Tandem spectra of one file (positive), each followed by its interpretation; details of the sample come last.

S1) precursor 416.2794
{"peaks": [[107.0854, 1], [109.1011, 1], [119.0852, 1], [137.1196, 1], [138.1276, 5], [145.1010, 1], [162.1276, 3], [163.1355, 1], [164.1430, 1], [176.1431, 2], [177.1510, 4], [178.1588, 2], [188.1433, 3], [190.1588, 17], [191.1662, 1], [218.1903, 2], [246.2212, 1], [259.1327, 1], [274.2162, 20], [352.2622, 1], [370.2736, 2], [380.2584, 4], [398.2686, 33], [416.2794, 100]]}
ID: Ion C25H38NO4+, likely [M+H]+ of C25H37NO4; structure open. RT = 5.5 min.
Structure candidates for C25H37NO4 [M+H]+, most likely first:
  Phomacin C, CC1=CC2C=C(C)C(C)C3C(CC(C)C)NC(=O)C23C(=O)C=CC(O)CC(CO)C1 0.09
  Cytochrysin B, CC1=CC2C=C(C)C(C)C3C(CC(C)C)NC(=O)C23OC(=O)C=CC(O)CC(C)C1 0.04
  something else 0.87

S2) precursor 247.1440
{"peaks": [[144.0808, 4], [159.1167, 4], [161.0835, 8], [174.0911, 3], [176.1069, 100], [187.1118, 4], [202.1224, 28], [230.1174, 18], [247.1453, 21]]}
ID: Composition C14H19N2O2+; not identified further. RT = 5.5 min

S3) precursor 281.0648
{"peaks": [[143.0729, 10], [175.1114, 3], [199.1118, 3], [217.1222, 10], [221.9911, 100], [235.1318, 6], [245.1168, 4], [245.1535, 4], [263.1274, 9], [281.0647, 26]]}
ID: Composition C13H18BrN2+; not identified further. RT = 5.5 min.
Structure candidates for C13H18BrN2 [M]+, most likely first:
  2-(5-bromo-1H-indol-3-yl)ethyl-trimethylazanium, C[N+](C)(C)CCc1c[nH]c2ccc(Br)cc12 0.07
  C[N+](C)(C)CCc1c[nH]c2cc(Br)ccc12 (in silico) 0.06
  something else 0.87

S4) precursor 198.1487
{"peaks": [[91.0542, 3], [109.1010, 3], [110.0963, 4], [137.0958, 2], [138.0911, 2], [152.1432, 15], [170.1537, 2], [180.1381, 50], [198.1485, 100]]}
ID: Composition C11H20NO2+; not identified further. RT = 5.5 min

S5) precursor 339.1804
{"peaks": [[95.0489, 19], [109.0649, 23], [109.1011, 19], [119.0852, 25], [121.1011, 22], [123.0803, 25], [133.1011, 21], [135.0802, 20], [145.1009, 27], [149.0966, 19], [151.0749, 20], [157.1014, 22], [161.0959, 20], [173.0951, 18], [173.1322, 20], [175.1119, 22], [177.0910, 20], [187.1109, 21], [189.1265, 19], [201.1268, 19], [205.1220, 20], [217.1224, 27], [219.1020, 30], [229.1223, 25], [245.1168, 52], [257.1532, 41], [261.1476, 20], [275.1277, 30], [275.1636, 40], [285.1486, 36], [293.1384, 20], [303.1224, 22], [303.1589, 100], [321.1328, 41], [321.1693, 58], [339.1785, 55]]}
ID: Ion C18H27O6+, likely [M+H]+ of C18H26O6; structure open. RT = 5.6 min

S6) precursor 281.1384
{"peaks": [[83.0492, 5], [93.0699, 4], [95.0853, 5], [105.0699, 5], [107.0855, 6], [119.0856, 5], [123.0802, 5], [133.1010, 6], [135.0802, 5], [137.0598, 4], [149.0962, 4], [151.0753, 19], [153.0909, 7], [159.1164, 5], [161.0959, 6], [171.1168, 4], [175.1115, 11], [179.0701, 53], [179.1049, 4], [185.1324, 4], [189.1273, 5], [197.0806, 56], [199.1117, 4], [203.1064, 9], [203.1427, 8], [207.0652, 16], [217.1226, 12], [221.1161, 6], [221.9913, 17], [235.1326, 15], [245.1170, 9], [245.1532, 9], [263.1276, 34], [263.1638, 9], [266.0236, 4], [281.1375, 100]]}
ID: Ion C15H21O5+, likely [M+H]+ of C15H20O5; structure open. RT = 5.6 min

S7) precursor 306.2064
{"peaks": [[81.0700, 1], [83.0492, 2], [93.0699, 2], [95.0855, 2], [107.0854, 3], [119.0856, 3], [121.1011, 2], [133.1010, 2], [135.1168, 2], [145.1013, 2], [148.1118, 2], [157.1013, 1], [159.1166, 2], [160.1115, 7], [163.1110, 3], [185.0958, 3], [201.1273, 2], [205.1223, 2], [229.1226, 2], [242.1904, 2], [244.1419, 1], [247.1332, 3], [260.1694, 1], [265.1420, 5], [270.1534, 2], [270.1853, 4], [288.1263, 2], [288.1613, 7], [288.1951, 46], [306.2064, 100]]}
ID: Best ion formula, uncertain: C18H28NO3+. RT = 5.6 min

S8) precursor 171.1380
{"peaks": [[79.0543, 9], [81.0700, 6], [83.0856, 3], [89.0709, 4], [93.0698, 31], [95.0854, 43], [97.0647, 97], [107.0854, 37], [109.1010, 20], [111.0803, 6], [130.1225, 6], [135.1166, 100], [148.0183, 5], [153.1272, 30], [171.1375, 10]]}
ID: Composition C10H19O2+; not identified further. RT = 5.6 min

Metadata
Source given for the study: environmental samples
Instrument: Q Exactive
Preparation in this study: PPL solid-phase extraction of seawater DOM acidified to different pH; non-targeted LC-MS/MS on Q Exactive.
Extract: PPL solid-phase extraction at pH 6
Setting: coastal pier, seawater
Material: seawater dissolved organic matter
Treatment: sample pH 6 before extraction
Study: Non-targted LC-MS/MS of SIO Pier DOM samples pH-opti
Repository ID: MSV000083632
